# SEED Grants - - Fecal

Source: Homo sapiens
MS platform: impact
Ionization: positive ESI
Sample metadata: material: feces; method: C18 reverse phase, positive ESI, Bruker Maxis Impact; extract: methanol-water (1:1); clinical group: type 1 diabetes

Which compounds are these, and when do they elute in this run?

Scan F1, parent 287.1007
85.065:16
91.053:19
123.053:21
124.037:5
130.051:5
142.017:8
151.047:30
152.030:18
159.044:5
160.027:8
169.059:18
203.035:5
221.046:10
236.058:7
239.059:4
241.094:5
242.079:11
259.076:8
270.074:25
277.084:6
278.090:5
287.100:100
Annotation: [M+Na]+ of C13H16N2O4: Phenylacetylglutamine, NC(=O)CCC(NC(=O)Cc1ccccc1)C(=O)O. Likely class: Carboxylic acids and derivatives. Confidence 0.99. Observed at 1.7 min.
Peak formulas, by exact mass: m/z 85.065 C5H9O+; m/z 123.053 C4H8N2NaO+ (loss of C9H8O3); m/z 124.037 C4H7NNaO2+ (loss of C9H9NO2); m/z 151.047 C5H8N2NaO2+ (loss of C8H8O2); m/z 152.030 C5H7NNaO3+ (loss of C8H9NO); m/z 159.044 C10H7O2+ (loss of C3H9N2NaO2); m/z 203.035 C11H7O4+ (loss of C2H9N2Na); m/z 241.094 C12H14N2NaO2+ (loss of CH2O2); m/z 242.079 C12H13NNaO3+ (loss of CH3NO); m/z 270.074 C13H13NNaO4+ (loss of NH3); m/z 287.100 C13H16N2NaO4+ precursor
Ranked candidates for C13H16N2O4 [M+Na]+: Phenylacetylglutamine, NC(=O)CCC(NC(=O)Cc1ccccc1)C(=O)O 99%; none of these 1%

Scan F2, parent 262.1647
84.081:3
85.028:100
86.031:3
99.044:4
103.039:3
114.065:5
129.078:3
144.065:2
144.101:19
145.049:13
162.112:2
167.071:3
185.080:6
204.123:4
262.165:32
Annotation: Fragments are those of a acylcarnitine. Mass fits CAR 5:0;O, C12H23NO5, as [M+H]+. The places of the oxygens and of any double bond are not determined. Observed at 0.4 min.
Peak formulas, by exact mass: m/z 85.028 C4H5O2+ (loss of C8H19NO3); m/z 99.044 C5H7O2+ (loss of C7H17NO3); m/z 144.101 C7H14NO2+ (loss of C5H10O3); m/z 145.049 C6H9O4+ (loss of C6H15NO); m/z 185.080 C9H13O4+ (loss of C3H11NO); m/z 262.165 C12H24NO5+ precursor

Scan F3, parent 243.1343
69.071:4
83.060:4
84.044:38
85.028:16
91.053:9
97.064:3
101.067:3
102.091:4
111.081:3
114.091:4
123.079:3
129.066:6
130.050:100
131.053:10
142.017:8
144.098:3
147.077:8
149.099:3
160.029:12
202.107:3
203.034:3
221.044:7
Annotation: C11H19N2O4+; most likely C11H18N2O4 as [M+H]+. No structure assigned. Likely class: Carboxylic acids and derivatives. Confidence 0.94. Observed at 1.8 min.
Peak formulas, by exact mass: m/z 84.044 C4H6NO+ (loss of C7H13NO3); m/z 85.028 C4H5O2+ (loss of C7H14N2O2); m/z 91.053 C7H7+ (loss of C4H12N2O4); m/z 129.066 C5H9N2O2+ (loss of C6H10O2); m/z 130.050 C5H8NO3+ (loss of C6H11NO); m/z 147.077 C5H11N2O3+ (loss of C6H8O)
Ranked candidates for C11H18N2O4 [M+H]+: 5-amino-2-(hex-2-enoylamino)-5-oxopentanoic acid, CCCC=CC(=O)NC(CCC(N)=O)C(=O)O (in silico) 19%; none of these 81%

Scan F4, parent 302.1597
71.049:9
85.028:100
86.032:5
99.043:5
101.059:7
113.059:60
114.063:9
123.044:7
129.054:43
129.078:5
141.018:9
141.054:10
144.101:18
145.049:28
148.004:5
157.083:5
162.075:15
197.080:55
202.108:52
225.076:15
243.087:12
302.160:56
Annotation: acylcarnitine; CAR 7:2;O2; C14H23NO6; [M+H]+. Only the carbons, unsaturation and extra oxygens of the chain are known. Observed at 0.7 min.
Peak formulas, by exact mass: m/z 71.049 C4H7O+; m/z 85.028 C4H5O2+; m/z 99.043 C5H7O2+; m/z 101.059 C5H9O2+; m/z 113.059 C6H9O2+ (loss of C8H15NO4); m/z 123.044 C7H7O2+ (loss of C7H17NO4); m/z 129.054 C6H9O3+ (loss of C8H15NO3); m/z 141.018 C6H5O4+ (loss of C8H19NO2); m/z 141.054 C7H9O3+ (loss of C7H15NO3); m/z 144.101 C7H14NO2+ (loss of C7H10O4); m/z 145.049 C6H9O4+ (loss of C8H15NO2); m/z 162.075 C6H12NO4+ (loss of C8H12O2); m/z 197.080 C10H13O4+ (loss of C4H11NO2); m/z 202.108 C9H16NO4+ (loss of C5H8O2); m/z 225.076 C11H13O5+ (loss of C3H11NO); m/z 243.087 C11H15O6+ (loss of C3H9N); m/z 302.160 C14H24NO6+ precursor

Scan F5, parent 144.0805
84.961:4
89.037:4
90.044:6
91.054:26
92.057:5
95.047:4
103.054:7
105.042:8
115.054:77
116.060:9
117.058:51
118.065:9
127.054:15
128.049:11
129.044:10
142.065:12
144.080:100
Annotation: Ion formula C10H10N+; adduct and structure open. Likely class: Indoles and derivatives. Possibly formed in the source. Confidence 1.00. Observed at 1.5 min.
Peak formulas, by exact mass: m/z 89.037 C7H5+ (loss of C3H5N); m/z 91.054 C7H7+ (loss of C3H3N); m/z 103.054 C8H7+ (loss of C2H3N); m/z 115.054 C9H7+ (loss of CH3N); m/z 118.065 C8H8N+ (loss of C2H2); m/z 127.054 C10H7+ (loss of NH3); m/z 128.049 C9H6N+ (loss of CH4); m/z 144.080 C10H10N+ precursor

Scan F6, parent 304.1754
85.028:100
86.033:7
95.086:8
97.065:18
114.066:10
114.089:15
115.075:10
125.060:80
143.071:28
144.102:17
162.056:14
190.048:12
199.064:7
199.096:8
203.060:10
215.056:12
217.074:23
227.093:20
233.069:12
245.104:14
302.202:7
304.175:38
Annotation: Lipid: CAR 7:1;O2 (C14H25NO6, [M+H]+). The places of the oxygens and of any double bond are not determined. Observed at 1.1 min.
Peak formulas, by exact mass: m/z 85.028 C4H5O2+; m/z 95.086 C7H11+; m/z 97.065 C6H9O+; m/z 114.089 C6H12NO+ (loss of C8H14O5); m/z 115.075 C6H11O2+ (loss of C8H15NO4); m/z 125.060 C7H9O2+ (loss of C7H17NO4); m/z 143.071 C7H11O3+ (loss of C7H15NO3); m/z 144.102 C7H14NO2+ (loss of C7H12O4); m/z 162.056 C9H8NO2+ (loss of C5H18O4); m/z 199.096 C10H15O4+ (loss of C4H11NO2); m/z 227.093 C11H15O5+ (loss of C3H11NO); m/z 245.104 C11H17O6+ (loss of C3H9N); m/z 304.175 C14H26NO6+ precursor

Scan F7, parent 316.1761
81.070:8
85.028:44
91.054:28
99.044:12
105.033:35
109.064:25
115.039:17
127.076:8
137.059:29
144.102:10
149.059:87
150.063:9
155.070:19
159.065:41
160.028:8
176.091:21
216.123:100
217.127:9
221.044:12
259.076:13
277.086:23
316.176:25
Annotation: [M+H]+ of CAR 8:2;O2, C15H25NO6 (rule-based lipid annotation). Only the carbons, unsaturation and extra oxygens of the chain are known. Observed at 1.8 min.
Peak formulas, by exact mass: m/z 81.070 C6H9+; m/z 85.028 C4H5O2+; m/z 91.054 C7H7+; m/z 99.044 C5H7O2+; m/z 105.033 C7H5O+; m/z 109.064 C7H9O+; m/z 115.039 C5H7O3+; m/z 127.076 C7H11O2+ (loss of C8H15NO4); m/z 137.059 C8H9O2+ (loss of C7H17NO4); m/z 144.102 C7H14NO2+ (loss of C8H12O4); m/z 149.059 C9H9O2+ (loss of C6H17NO4); m/z 155.070 C8H11O3+ (loss of C7H15NO3); m/z 159.065 C7H11O4+ (loss of C8H15NO2); m/z 176.091 C7H14NO4+ (loss of C8H12O2); m/z 216.123 C10H18NO4+ (loss of C5H8O2); m/z 316.176 C15H26NO6+ precursor

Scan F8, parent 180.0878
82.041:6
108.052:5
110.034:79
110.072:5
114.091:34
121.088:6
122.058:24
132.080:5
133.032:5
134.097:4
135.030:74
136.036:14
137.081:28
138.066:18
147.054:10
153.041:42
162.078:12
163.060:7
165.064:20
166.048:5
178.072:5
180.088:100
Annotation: C7H10N5O+; most likely C7H9N5O as [M+H]+. No structure assigned. Likely class: Imidazopyrimidines. Confidence 0.97. Observed at 0.7 min.
Peak formulas, by exact mass: m/z 82.041 C3H4N3+ (loss of C4H6N2O); m/z 110.034 C4H4N3O+ (loss of C3H6N2); m/z 135.030 C5H3N4O+ (loss of C2H7N); m/z 137.081 C6H9N4+ (loss of HNCO); m/z 138.066 C6H8N3O+ (loss of CH2N2); m/z 162.078 C7H8N5+ (loss of H2O); m/z 163.060 C7H7N4O+ (loss of NH3); m/z 180.088 C7H10N5O+ precursor
Ranked candidates for C7H9N5O [M+H]+: CN(C)c1nc2nc[nH]c2c(=O)[nH]1 32%; none of these 68%

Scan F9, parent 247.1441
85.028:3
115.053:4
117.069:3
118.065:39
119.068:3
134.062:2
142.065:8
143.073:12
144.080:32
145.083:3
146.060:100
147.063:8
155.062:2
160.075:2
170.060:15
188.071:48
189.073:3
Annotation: Ion formula C14H19N2O2+; adduct and structure open. Likely class: Carboxylic acids and derivatives. Confidence 1.00. Observed at 1.5 min.
Peak formulas, by exact mass: m/z 118.065 C8H8N+ (loss of C6H11NO2); m/z 142.065 C10H8N+ (loss of C4H11NO2); m/z 144.080 C10H10N+ (loss of C4H9NO2); m/z 146.060 C9H8NO+ (loss of C5H11NO); m/z 170.060 C11H8NO+ (loss of C3H11NO); m/z 188.071 C11H10NO2+ (loss of C3H9N)

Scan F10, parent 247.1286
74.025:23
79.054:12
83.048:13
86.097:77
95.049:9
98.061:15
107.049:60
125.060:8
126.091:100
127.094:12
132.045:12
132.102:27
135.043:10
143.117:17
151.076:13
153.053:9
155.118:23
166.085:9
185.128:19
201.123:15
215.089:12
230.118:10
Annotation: C10H19N2O5+; most likely C10H18N2O5 as [M+H]+. No structure assigned. Confidence 0.95. Observed at 0.8 min.
Peak formulas, by exact mass: m/z 74.025 C2H4NO2+ (loss of C8H15NO3); m/z 79.054 C6H7+ (loss of C4H12N2O5); m/z 83.048 C5H7O+ (loss of C5H12N2O4); m/z 86.097 C5H12N+ (loss of C5H7NO5); m/z 95.049 C6H7O+ (loss of C4H12N2O4); m/z 98.061 C5H8NO+ (loss of C5H11NO4); m/z 107.049 C7H7O+ (loss of C3H12N2O4); m/z 125.060 C7H9O2+ (loss of C3H10N2O3); m/z 126.091 C7H12NO+ (loss of C3H7NO4); m/z 132.045 C8H6NO+ (loss of C2H13NO4); m/z 132.102 C6H14NO2+ (loss of C4H5NO3); m/z 135.043 C8H7O2+ (loss of C2H12N2O3); m/z 143.117 C7H15N2O+ (loss of C3H4O4); m/z 151.076 C9H11O2+ (loss of CH8N2O3); m/z 153.053 C8H9O3+ (loss of C2H10N2O2); m/z 155.118 C8H15N2O+ (loss of C2H4O4); m/z 166.085 C9H12NO2+ (loss of CH7NO3); m/z 185.128 C9H17N2O2+ (loss of CH2O3); m/z 201.123 C9H17N2O3+ (loss of CH2O2)

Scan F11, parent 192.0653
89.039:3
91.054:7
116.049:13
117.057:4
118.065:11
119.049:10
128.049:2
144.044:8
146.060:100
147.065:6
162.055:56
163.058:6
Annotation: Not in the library, but it fragments like 1-oxo-1,2-dihydroisoquinoline-3-carboxylic acid (O=C(O)c1cc2ccccc2c(=O)[nH]1) offset by +2.0157 = +H2. So [M+H]+ of C10H9NO3. Likely change: two more hydrogens (a reduced form). The formula is firmer than the structure. Observed at 1.4 min.
Peak formulas, by exact mass: m/z 89.039 C7H5+ (loss of C3H5NO3); m/z 91.054 C7H7+ (loss of C3H3NO3); m/z 116.049 C8H6N+ (loss of C2H4O3); m/z 118.065 C8H8N+ (loss of C2H2O3); m/z 119.049 C8H7O+ (loss of C2H3NO2); m/z 144.044 C9H6NO+ (loss of CH4O2); m/z 146.060 C9H8NO+ (loss of CH2O2); m/z 162.055 C9H8NO2+ (loss of CH2O)

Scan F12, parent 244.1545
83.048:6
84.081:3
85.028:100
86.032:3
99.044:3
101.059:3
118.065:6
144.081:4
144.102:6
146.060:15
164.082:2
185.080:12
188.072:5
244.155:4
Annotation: CAR 5:1, C12H21NO4, [M+H]+; acylcarnitine by its class-specific fragments. Double-bond position and branching are not determined. Observed at 1.3 min.
Peak formulas, by exact mass: m/z 83.048 C5H7O+ (loss of C7H15NO3); m/z 85.028 C4H5O2+ (loss of C8H17NO2); m/z 118.065 C8H8N+ (loss of C4H14O4); m/z 144.081 C10H10N+ (loss of C2H12O4); m/z 144.102 C7H14NO2+ (loss of C5H8O2); m/z 146.060 C9H8NO+ (loss of C3H14O3); m/z 185.080 C9H13O4+ (loss of C3H9N); m/z 244.155 C12H22NO4+ precursor

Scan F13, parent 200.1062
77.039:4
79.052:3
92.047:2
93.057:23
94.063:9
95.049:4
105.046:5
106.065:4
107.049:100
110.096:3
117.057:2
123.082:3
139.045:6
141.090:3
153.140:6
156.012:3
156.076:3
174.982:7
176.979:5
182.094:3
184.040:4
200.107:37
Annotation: C13H14NO+; most likely C13H13NO as [M+H]+. No structure assigned. Confidence 0.95. Observed at 1.2 min.
Peak formulas, by exact mass: m/z 77.039 C6H5+ (loss of C7H9NO); m/z 95.049 C6H7O+ (loss of C7H7N); m/z 106.065 C7H8N+ (loss of C6H6O); m/z 107.049 C7H7O+ (loss of C6H7N); m/z 200.107 C13H14NO+ precursor

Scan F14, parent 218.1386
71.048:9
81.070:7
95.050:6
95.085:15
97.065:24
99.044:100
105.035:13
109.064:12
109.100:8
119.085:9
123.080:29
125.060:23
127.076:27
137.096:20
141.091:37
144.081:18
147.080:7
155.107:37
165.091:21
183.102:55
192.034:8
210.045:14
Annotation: C10H20NO4+; most likely C10H16O4 as [M+NH4]+. No structure assigned. Confidence 0.96. Observed at 1.5 min.
Peak formulas, by exact mass: m/z 71.048 C4H7O+ (loss of C6H13NO3); m/z 81.070 C6H9+ (loss of C4H11NO4); m/z 95.050 C6H7O+ (loss of C4H13NO3); m/z 95.085 C7H11+ (loss of C3H9NO4); m/z 97.065 C6H9O+ (loss of C4H11NO3); m/z 99.044 C5H7O2+ (loss of C5H13NO2); m/z 105.035 C7H5O+ (loss of C3H15NO3); m/z 109.064 C7H9O+ (loss of C3H11NO3); m/z 109.100 C8H13+ (loss of C2H7NO4); m/z 119.085 C9H11+ (loss of CH9NO4); m/z 123.080 C8H11O+ (loss of C2H9NO3); m/z 125.060 C7H9O2+ (loss of C3H11NO2); m/z 127.076 C7H11O2+ (loss of C3H9NO2); m/z 137.096 C9H13O+ (loss of CH7NO3); m/z 141.091 C8H13O2+ (loss of C2H7NO2); m/z 147.080 C10H11O+ (loss of H9NO3); m/z 155.107 C9H15O2+ (loss of CH5NO2); m/z 165.091 C10H13O2+ (loss of 2 H2O + NH3); m/z 183.102 C10H15O3+ (loss of H2O + NH3)
Ranked candidates for C10H16O4 [M+NH4]+: 6,9-dioxo-decanoic acid, CC(=O)CCC(=O)CCCCC(=O)O 32%; 4-acetyl-4-hydroxyoctane-2,7-dione, CC(=O)CCC(O)(CC(C)=O)C(C)=O 3%; none of these 65%

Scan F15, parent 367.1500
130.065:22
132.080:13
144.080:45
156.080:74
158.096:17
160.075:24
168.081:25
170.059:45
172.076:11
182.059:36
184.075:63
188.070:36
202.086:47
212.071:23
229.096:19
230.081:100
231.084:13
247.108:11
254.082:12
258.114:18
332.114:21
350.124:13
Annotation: Formula only (level 4): C17H22N2O7, [M+H]+. Observed at 0.5 min.
Peak formulas, by exact mass: m/z 130.065 C9H8N+; m/z 132.080 C9H10N+; m/z 144.080 C10H10N+; m/z 156.080 C11H10N+; m/z 158.096 C11H12N+; m/z 160.075 C10H10NO+; m/z 168.081 C12H10N+ (loss of C5H13NO7); m/z 170.059 C11H8NO+ (loss of C6H15NO6); m/z 172.076 C11H10NO+ (loss of C6H13NO6); m/z 182.059 C12H8NO+ (loss of C5H15NO6); m/z 184.075 C12H10NO+ (loss of C5H13NO6); m/z 188.070 C11H10NO2+ (loss of C6H13NO5); m/z 202.086 C12H12NO2+ (loss of C5H11NO5); m/z 229.096 C13H13N2O2+ (loss of C4H10O5); m/z 230.081 C13H12NO3+ (loss of C4H11NO4); m/z 247.108 C13H15N2O3+ (loss of C4H8O4); m/z 254.082 C15H12NO3+ (loss of C2H11NO4); m/z 258.114 C15H16NO3+ (loss of C2H7NO4); m/z 332.114 C17H18NO6+ (loss of H2O + NH3); m/z 350.124 C17H20NO7+ (loss of NH3)

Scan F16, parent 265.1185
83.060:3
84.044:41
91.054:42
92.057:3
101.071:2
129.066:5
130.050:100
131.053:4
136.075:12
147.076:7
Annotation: Level 2: Phenylacetylglutamine | C13H16N2O4 | [M+H]+ | NC(=O)CCC(NC(=O)Cc1ccccc1)C(=O)O. Class: Organic acids and derivatives / Carboxylic acids and derivatives. Observed at 1.7 min.
Peak formulas, by exact mass: m/z 83.060 C4H7N2+ (loss of C9H10O4); m/z 84.044 C4H6NO+ (loss of C9H11NO3); m/z 91.054 C7H7+ benzyl/tropylium; m/z 101.071 C4H9N2O+ (loss of C9H8O3); m/z 129.066 C5H9N2O2+ (loss of C8H8O2); m/z 130.050 C5H8NO3+ (piece *C(CCC(N)=O)C(=O)O); m/z 136.075 C8H10NO+ (piece *NC(=O)Cc1ccccc1); m/z 147.076 C5H11N2O3+ (piece *NC(CCC(N)=O)C(=O)O)

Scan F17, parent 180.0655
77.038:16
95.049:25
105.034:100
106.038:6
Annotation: Ion formula C9H10NO3+; adduct and structure open. Likely class: Benzene and substituted derivatives. Confidence 1.00. Observed at 1.5 min.
Peak formulas, by exact mass: m/z 77.038 C6H5+ (loss of C3H5NO3); m/z 95.049 C6H7O+ (loss of C3H3NO2); m/z 105.034 C7H5O+ (loss of C2H5NO2)

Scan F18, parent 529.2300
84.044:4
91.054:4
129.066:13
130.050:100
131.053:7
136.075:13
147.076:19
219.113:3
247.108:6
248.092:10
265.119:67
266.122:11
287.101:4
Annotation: Ion formula C26H33N4O8+; adduct and structure open. Likely class: Carboxylic acids and derivatives. Confidence 1.00. Observed at 1.9 min.
Peak formulas, by exact mass: m/z 84.044 C4H6NO+; m/z 91.054 C7H7+; m/z 129.066 C5H9N2O2+; m/z 130.050 C5H8NO3+; m/z 136.075 C8H10NO+; m/z 147.076 C5H11N2O3+; m/z 248.092 C13H14NO4+; m/z 265.119 C13H17N2O4+

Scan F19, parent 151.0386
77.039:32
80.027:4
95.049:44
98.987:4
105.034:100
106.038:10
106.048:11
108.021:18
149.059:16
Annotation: Ion formula C8H7O3+; adduct and structure open. Confidence 1.00. Observed at 1.0 min.
Peak formulas, by exact mass: m/z 77.039 C6H5+ (loss of C2H2O3); m/z 95.049 C6H7O+ (loss of C2O2); m/z 105.034 C7H5O+ (loss of CH2O2)
Ranked candidates for C8H6O3 [M+H]+: Benzoylformic acid, O=C(O)C(=O)c1ccccc1 24%; none of these 76%
